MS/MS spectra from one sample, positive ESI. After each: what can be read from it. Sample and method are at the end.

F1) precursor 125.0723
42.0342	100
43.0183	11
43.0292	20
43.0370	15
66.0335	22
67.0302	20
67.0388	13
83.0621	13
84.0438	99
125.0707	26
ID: Composition C6H9N2O+; not identified further.

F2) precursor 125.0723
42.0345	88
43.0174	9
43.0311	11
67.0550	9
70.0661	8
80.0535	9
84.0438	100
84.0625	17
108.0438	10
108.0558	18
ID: Composition C6H9N2O+; not identified further.

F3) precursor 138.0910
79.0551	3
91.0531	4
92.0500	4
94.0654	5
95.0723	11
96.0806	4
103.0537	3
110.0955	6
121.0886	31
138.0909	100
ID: Ion C8H12NO+, likely [M+H]+ of C8H11NO; structure open.
Structure candidates, most likely first: 2,4,6-Trimethylpyridine 1-oxide, Cc1cc(C)[n+]([O-])c(C)c1 as [M+H]+ (25%) | 1-hydroxy-2,4,5-trimethylpyridin-1-ium, Cc1cc(C)[n+](O)cc1C as [M]+ (13%) | 1-hydroxy-2,3,6-trimethylpyridin-1-ium, Cc1ccc(C)[n+](O)c1C as [M]+ (9%) | 1-hydroxy-2,3,4-trimethylpyridin-1-ium, Cc1cc[n+](O)c(C)c1C as [M]+ (7%) | 2,3,5-trimethyl-1-oxidopyridin-1-ium, Cc1cc(C)c(C)[n+]([O-])c1 as [M+H]+ (4%) | something else (42%)

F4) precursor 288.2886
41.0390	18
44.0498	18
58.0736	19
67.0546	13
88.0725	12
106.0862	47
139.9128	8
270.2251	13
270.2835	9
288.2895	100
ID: Composition C17H38NO2+; not identified further.
Structure candidates for C17H34O2 [M+NH4]+, most likely first: Methyl hexadecanoate, CCCCCCCCCCCCCCCC(=O)OC (30%) | FA 17:0, CCCCCCCCCCCCCCCCC(=O)O (12%) | something else (58%)

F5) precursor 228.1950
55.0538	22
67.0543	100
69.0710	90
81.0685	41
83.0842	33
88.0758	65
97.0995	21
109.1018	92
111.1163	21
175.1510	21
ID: Composition C13H26NO2+; not identified further.

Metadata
Species: Homo sapiens
Instrument: 6545 Q-TOF LC/MS
Project: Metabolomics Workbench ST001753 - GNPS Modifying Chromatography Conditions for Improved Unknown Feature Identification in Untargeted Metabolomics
